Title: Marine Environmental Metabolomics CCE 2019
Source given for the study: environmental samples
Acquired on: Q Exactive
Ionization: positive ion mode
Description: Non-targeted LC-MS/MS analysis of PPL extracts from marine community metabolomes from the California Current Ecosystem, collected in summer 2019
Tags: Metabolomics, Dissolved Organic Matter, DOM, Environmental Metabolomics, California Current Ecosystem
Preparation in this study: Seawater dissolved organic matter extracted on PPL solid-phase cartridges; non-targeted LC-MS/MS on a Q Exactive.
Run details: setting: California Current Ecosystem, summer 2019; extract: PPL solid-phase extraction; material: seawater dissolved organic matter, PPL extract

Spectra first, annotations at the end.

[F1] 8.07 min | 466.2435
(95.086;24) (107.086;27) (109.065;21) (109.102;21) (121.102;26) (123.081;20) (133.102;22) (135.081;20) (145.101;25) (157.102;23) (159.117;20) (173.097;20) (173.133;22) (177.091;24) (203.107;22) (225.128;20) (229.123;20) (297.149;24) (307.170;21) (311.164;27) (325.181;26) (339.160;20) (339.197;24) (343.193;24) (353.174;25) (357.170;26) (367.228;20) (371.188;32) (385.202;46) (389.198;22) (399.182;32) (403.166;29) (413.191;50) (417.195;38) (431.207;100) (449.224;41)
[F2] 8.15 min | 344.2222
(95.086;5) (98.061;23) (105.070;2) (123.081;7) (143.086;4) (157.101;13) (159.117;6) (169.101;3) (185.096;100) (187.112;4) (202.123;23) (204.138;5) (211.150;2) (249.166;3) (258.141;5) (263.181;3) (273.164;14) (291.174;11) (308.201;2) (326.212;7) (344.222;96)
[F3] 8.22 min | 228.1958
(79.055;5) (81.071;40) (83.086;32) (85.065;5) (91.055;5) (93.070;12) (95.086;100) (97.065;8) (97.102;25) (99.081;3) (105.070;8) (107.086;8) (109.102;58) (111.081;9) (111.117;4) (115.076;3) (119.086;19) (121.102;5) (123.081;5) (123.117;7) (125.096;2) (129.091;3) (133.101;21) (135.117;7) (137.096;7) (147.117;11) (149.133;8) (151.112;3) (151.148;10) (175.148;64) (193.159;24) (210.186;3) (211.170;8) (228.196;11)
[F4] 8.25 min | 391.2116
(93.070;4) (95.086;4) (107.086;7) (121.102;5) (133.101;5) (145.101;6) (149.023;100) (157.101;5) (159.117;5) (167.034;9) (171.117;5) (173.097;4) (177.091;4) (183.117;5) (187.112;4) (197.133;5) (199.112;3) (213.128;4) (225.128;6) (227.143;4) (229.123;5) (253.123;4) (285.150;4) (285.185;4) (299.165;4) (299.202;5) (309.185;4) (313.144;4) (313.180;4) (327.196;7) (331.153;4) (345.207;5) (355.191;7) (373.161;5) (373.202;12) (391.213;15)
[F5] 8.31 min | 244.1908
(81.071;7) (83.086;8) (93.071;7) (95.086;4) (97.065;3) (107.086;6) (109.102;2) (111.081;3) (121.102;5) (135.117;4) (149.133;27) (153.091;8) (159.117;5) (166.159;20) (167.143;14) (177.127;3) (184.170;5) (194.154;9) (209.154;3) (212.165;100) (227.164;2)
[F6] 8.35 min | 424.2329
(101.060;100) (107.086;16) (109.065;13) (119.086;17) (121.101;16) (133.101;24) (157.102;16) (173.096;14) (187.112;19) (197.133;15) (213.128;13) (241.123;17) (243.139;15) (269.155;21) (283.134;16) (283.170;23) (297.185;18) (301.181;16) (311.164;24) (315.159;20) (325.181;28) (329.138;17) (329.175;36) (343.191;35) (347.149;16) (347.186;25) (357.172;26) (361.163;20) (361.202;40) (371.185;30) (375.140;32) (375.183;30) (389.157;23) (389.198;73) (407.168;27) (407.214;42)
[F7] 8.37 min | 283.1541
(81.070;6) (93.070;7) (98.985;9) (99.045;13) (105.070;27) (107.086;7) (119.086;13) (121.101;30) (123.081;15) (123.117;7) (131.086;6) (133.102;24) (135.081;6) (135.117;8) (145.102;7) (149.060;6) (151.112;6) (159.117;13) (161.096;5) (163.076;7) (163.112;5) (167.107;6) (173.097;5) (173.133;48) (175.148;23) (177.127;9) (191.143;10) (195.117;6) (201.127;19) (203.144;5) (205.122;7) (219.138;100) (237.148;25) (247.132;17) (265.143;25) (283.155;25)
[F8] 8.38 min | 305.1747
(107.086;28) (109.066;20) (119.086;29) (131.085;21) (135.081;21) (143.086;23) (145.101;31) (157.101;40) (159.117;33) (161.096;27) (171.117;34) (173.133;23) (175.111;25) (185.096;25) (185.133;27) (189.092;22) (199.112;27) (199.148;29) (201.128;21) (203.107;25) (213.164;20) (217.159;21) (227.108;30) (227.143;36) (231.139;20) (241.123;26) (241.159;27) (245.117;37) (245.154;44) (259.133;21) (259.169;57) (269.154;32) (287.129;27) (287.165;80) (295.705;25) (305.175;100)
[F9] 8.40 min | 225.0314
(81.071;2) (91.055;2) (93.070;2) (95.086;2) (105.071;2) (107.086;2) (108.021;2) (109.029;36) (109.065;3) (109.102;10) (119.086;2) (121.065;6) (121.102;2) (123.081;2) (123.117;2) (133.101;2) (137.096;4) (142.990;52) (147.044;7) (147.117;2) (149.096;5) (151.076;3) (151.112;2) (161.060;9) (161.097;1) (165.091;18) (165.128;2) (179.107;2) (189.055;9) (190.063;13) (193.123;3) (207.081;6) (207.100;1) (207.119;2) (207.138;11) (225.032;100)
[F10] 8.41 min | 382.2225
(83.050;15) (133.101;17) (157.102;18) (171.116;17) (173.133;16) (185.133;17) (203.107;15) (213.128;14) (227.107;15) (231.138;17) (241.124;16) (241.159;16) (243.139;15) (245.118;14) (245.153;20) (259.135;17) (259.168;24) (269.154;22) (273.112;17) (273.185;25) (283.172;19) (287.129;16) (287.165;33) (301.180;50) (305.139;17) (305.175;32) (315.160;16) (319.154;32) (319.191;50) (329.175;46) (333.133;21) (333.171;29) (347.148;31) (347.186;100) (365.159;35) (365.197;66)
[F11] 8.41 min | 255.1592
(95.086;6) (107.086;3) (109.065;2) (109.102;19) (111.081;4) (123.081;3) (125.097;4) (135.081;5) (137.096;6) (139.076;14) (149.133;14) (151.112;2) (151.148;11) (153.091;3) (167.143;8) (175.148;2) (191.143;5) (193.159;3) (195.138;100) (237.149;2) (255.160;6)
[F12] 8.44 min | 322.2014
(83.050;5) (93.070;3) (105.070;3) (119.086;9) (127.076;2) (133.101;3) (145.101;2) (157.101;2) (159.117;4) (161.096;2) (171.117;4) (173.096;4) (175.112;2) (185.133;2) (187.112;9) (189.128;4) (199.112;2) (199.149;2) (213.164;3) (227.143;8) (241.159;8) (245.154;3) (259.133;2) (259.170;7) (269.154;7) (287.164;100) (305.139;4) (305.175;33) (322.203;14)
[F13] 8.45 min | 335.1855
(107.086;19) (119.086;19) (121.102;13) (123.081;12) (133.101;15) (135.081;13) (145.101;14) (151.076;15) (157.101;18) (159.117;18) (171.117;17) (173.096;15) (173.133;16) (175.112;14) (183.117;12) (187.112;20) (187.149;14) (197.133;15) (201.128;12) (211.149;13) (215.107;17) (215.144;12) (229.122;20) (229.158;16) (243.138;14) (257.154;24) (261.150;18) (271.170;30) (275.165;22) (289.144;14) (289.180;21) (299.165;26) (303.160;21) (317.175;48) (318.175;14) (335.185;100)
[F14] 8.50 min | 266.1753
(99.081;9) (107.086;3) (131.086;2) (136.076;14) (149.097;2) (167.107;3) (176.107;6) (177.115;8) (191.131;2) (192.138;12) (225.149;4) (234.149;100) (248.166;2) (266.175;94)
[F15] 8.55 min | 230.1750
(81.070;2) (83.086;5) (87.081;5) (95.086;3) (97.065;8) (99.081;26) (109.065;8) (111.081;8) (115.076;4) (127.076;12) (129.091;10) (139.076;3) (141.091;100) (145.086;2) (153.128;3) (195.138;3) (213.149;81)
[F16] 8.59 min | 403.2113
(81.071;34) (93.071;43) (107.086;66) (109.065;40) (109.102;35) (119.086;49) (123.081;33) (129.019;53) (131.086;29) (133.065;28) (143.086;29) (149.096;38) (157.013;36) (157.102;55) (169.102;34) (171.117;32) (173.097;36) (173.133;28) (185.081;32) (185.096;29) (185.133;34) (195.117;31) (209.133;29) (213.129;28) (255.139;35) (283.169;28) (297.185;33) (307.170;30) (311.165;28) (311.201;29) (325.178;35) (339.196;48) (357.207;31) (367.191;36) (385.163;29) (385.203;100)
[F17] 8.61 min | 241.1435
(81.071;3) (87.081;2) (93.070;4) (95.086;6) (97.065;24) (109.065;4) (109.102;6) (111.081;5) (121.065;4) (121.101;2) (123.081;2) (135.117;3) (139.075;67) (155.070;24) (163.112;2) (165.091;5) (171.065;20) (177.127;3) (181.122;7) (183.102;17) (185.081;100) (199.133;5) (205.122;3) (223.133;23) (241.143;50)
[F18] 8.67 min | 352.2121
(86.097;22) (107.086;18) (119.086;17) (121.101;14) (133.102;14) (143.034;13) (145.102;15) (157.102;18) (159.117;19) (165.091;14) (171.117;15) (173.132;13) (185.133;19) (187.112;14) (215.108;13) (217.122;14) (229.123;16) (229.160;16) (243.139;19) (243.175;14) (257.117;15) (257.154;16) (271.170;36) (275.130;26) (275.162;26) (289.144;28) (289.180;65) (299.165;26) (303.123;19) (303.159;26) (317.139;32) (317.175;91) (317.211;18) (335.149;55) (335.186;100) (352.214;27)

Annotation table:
F1 (466.2435): Ion C24H36NO8+, likely [M+NH4]+ of C24H32O8; structure open.
Annotated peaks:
  431.207 C24H31O7+
  399.182 C23H27O6+
  389.198 C22H29O6+
  385.202 C23H29O5+
  371.188 C22H27O5+
  343.193 C21H27O4+
  339.197 C22H27O3+
  339.160 C21H23O4+
  325.181 C21H25O3+
  307.170 C21H23O2+
  229.123 C15H17O2+
  225.128 C16H17O+
  203.107 C13H15O2+
  177.091 C11H13O2+
  173.133 C13H17+
  173.097 C12H13O+
  159.117 C12H15+
  157.102 C12H13+
  145.101 C11H13+
  135.081 C9H11O+
  133.102 C10H13+
  123.081 C8H11O+
  121.102 C9H13+
  109.102 C8H13+
  109.065 C7H9O+
  107.086 C8H11+
  95.086 C7H11+
F2 (344.2222): The ion is C21H30NO3+.
Annotated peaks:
  344.222 precursor
  204.138 C13H18NO+
  202.123 C13H16NO+
  185.096 C13H13O+
  159.117 C12H15+
  157.101 C12H13+
  143.086 C11H11+
  123.081 C8H11O+
  98.061 C5H8NO+
  95.086 C7H11+
F3 (228.1958): The ion is C13H26NO2+.
Annotated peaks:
  228.196 precursor
  211.170 C13H23O2+
  193.159 C13H21O+
  175.148 C13H19+
  151.148 C11H19+
  149.133 C11H17+
  147.117 C11H15+
  135.117 C10H15+
  133.101 C10H13+
  123.117 C9H15+
  123.081 C8H11O+
  121.102 C9H13+
  119.086 C9H11+
  111.081 C7H11O+
  109.102 C8H13+
  107.086 C8H11+
  105.070 C8H9+
  97.102 C7H13+
  97.065 C6H9O+
  95.086 C7H11+
  93.070 C7H9+
  91.055 C7H7+
  85.065 C5H9O+
  83.086 C6H11+
  81.071 C6H9+
  79.055 C6H7+
F4 (391.2116): The ion is C22H31O6+.
Annotated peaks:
  391.213 precursor
  373.202 C22H29O5+
  355.191 C22H27O4+
  345.207 C21H29O4+
  327.196 C21H27O3+
  299.202 C20H27O2+
  299.165 C19H23O3+
  285.150 C18H21O3+
  229.123 C15H17O2+
  225.128 C16H17O+
  197.133 C15H17+
  183.117 C14H15+
  171.117 C13H15+
  167.034 C8H7O4+
  159.117 C12H15+
  157.101 C12H13+
  149.023 C8H5O3+
  145.101 C11H13+
  133.101 C10H13+
  121.102 C9H13+
  107.086 C8H11+
F5 (244.1908): Ion C13H26NO3+, likely [M+H]+ of C13H25NO3; structure open.
Annotated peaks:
  212.165 C12H22NO2+
  194.154 C12H20NO+
  184.170 C11H22NO+
  167.143 C11H19O+
  166.159 C11H20N+
  159.117 C12H15+
  149.133 C11H17+
  121.102 C9H13+
  107.086 C8H11+
  95.086 C7H11+
  93.071 C7H9+
  83.086 C6H11+
  81.071 C6H9+
F6 (424.2329): Ion C22H34NO7+, likely [M+NH4]+ of C22H30O7; structure open.
Annotated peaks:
  389.198 C22H29O6+
  361.202 C21H29O5+
  357.172 C21H25O5+
  347.186 C20H27O5+
  343.191 C21H27O4+
  329.175 C20H25O4+
  325.181 C21H25O3+
  301.181 C19H25O3+
  297.185 C20H25O2+
  283.170 C19H23O2+
  243.139 C16H19O2+
  213.128 C15H17O+
  197.133 C15H17+
  187.112 C13H15O+
  173.096 C12H13O+
  157.102 C12H13+
  133.101 C10H13+
  121.101 C9H13+
  119.086 C9H11+
  109.065 C7H9O+
  107.086 C8H11+
  101.060 C5H9O2+
F7 (283.1541): Ion C15H23O5+, likely [M+H]+ of C15H22O5; structure open.
Annotated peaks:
  283.155 precursor
  219.138 C14H19O2+
  205.122 C13H17O2+
  203.144 C14H19O+
  201.127 C14H17O+
  191.143 C13H19O+
  175.148 C13H19+
  173.133 C13H17+
  173.097 C12H13O+
  167.107 C10H15O2+
  163.112 C11H15O+
  163.076 C10H11O2+
  161.096 C11H13O+
  159.117 C12H15+
  151.112 C10H15O+
  149.060 C9H9O2+
  145.102 C11H13+
  135.117 C10H15+
  135.081 C9H11O+
  133.102 C10H13+
  131.086 C10H11+
  123.117 C9H15+
  123.081 C8H11O+
  121.101 C9H13+
  119.086 C9H11+
  107.086 C8H11+
  105.070 C8H9+
  99.045 C5H7O2+
  93.070 C7H9+
  81.070 C6H9+
F8 (305.1747): The ion is C18H25O4+.
Annotated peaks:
  305.175 precursor
  287.165 C18H23O3+
  269.154 C18H21O2+
  241.123 C16H17O2+
  231.139 C15H19O2+
  227.108 C15H15O2+
  217.159 C15H21O+
  213.164 C16H21+
  203.107 C13H15O2+
  201.128 C14H17O+
  199.148 C15H19+
  199.112 C14H15O+
  189.092 C12H13O2+
  185.133 C14H17+
  185.096 C13H13O+
  173.133 C13H17+
  171.117 C13H15+
  161.096 C11H13O+
  159.117 C12H15+
  157.101 C12H13+
  145.101 C11H13+
  143.086 C11H11+
  135.081 C9H11O+
  131.085 C10H11+
  119.086 C9H11+
  109.066 C7H9O+
  107.086 C8H11+
F9 (225.0314): Ion C11H10ClO3+, likely [M+H]+ of C11H9ClO3; structure open.
Annotated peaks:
  225.032 precursor
  190.063 C11H10O3+•
  189.055 C11H9O3+
  161.060 C10H9O2+
  147.044 C9H7O2+
  142.990 C6H4ClO2+
  121.065 C8H9O+
  109.065 C7H9O+
  109.029 C6H5O2+
F10 (382.2225): Ion C20H32NO6+, likely [M+NH4]+ of C20H28O6; structure open.
Annotated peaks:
  365.197 C20H29O6+
  347.186 C20H27O5+
  333.171 C19H25O5+
  329.175 C20H25O4+
  319.191 C19H27O4+
  315.160 C19H23O4+
  305.175 C18H25O4+
  305.139 C17H21O5+
  301.180 C19H25O3+
  287.165 C18H23O3+
  287.129 C17H19O4+
  273.185 C18H25O2+
  269.154 C18H21O2+
  203.107 C13H15O2+
  185.133 C14H17+
  173.133 C13H17+
  157.102 C12H13+
  133.101 C10H13+
  83.050 C5H7O+
F11 (255.1592): Ion C14H23O4+, likely [M+H]+ of C14H22O4; structure open.
Annotated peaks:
  255.160 precursor
  195.138 C12H19O2+
  191.143 C13H19O+
  167.143 C11H19O+
  151.148 C11H19+
  149.133 C11H17+
  139.076 C8H11O2+
  137.096 C9H13O+
  135.081 C9H11O+
  125.097 C8H13O+
  109.102 C8H13+
  95.086 C7H11+
F12 (322.2014): Ion C18H28NO4+, likely [M+NH4]+ of C18H24O4; structure open.
Possible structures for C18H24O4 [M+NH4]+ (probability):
  14% CC1=CC(=O)C(C)(CCC(=O)O)C2C3CC4CC12CC4(C)O3
  13% CC(C=CC1(O)C(C)=C(C2CC2)C(=O)CC1(C)C)=CC(=O)O
  6% C=CCC1=C(C)C(O)(C=CC(C)=CC(=O)O)C(C)(C)CC1=O
  6% CC12CCC34CC3(CC(=O)O)C(=O)CCC4C1(C)CCC2=O
  61% other
Annotated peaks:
  322.203 precursor
  287.164 C18H23O3+
  269.154 C18H21O2+
  259.170 C17H23O2+
  241.159 C17H21O+
  227.143 C16H19O+
  189.128 C13H17O+
  187.112 C13H15O+
  173.096 C12H13O+
  159.117 C12H15+
  119.086 C9H11+
  83.050 C5H7O+
F13 (335.1855): The ion is C19H27O5+.
Annotated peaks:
  335.185 precursor
  317.175 C19H25O4+
  303.160 C18H23O4+
  299.165 C19H23O3+
  289.180 C18H25O3+
  289.144 C17H21O4+
  275.165 C17H23O3+
  271.170 C18H23O2+
  261.150 C16H21O3+
  257.154 C17H21O2+
  243.138 C16H19O2+
  215.144 C15H19O+
  211.149 C16H19+
  201.128 C14H17O+
  197.133 C15H17+
  187.149 C14H19+
  187.112 C13H15O+
  183.117 C14H15+
  175.112 C12H15O+
  173.133 C13H17+
  173.096 C12H13O+
  171.117 C13H15+
  159.117 C12H15+
  157.101 C12H13+
  151.076 C9H11O2+
  145.101 C11H13+
  135.081 C9H11O+
  133.101 C10H13+
  123.081 C8H11O+
  121.102 C9H13+
  119.086 C9H11+
  107.086 C8H11+
F14 (266.1753): The ion is C15H24NO3+.
Annotated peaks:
  266.175 precursor
  234.149 C14H20NO2+
  192.138 C12H18NO+
  176.107 C11H14NO+
  136.076 C8H10NO+
  99.081 C6H11O+
F15 (230.1750): Ion C12H24NO3+, likely [M+NH4]+ of C12H20O3; structure open.
Annotated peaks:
  213.149 C12H21O3+
  141.091 C8H13O2+
  129.091 C7H13O2+
  127.076 C7H11O2+
  115.076 C6H11O2+
  111.081 C7H11O+
  109.065 C7H9O+
  99.081 C6H11O+
  97.065 C6H9O+
  87.081 C5H11O+
  83.086 C6H11+
F16 (403.2113): The ion is C23H31O6+.
Annotated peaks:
  385.203 C23H29O5+
  367.191 C23H27O4+
  357.207 C22H29O4+
  339.196 C22H27O3+
  311.165 C20H23O3+
  307.170 C21H23O2+
  255.139 C17H19O2+
  213.129 C15H17O+
  209.133 C16H17+
  195.117 C15H15+
  185.133 C14H17+
  185.096 C13H13O+
  185.081 C9H13O4+
  173.133 C13H17+
  173.097 C12H13O+
  171.117 C13H15+
  169.102 C13H13+
  157.102 C12H13+
  157.013 C6H5O5+
  149.096 C10H13O+
  143.086 C11H11+
  133.065 C9H9O+
  131.086 C10H11+
  129.019 C5H5O4+
  123.081 C8H11O+
  119.086 C9H11+
  109.102 C8H13+
  109.065 C7H9O+
  107.086 C8H11+
  93.071 C7H9+
  81.071 C6H9+
F17 (241.1435): Ion C13H21O4+, likely [M+H]+ of C13H20O4; structure open.
Annotated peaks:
  241.143 precursor
  223.133 C13H19O3+
  199.133 C11H19O3+
  185.081 C9H13O4+
  183.102 C10H15O3+
  181.122 C11H17O2+
  171.065 C8H11O4+
  165.091 C10H13O2+
  155.070 C8H11O3+
  139.075 C8H11O2+
  121.065 C8H9O+
  111.081 C7H11O+
  109.102 C8H13+
  97.065 C6H9O+
  95.086 C7H11+
F18 (352.2121): The ion is C19H30NO5+.
Annotated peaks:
  352.214 precursor
  335.186 C19H27O5+
  317.175 C19H25O4+
  303.159 C18H23O4+
  299.165 C19H23O3+
  289.180 C18H25O3+
  289.144 C17H21O4+
  271.170 C18H23O2+
  257.154 C17H21O2+
  257.117 C16H17O3+
  243.175 C17H23O+
  243.139 C16H19O2+
  229.160 C16H21O+
  217.122 C14H17O2+
  187.112 C13H15O+
  185.133 C14H17+
  173.132 C13H17+
  171.117 C13H15+
  165.091 C10H13O2+
  159.117 C12H15+
  157.102 C12H13+
  145.102 C11H13+
  143.034 C6H7O4+
  133.102 C10H13+
  121.101 C9H13+
  119.086 C9H11+
  107.086 C8H11+
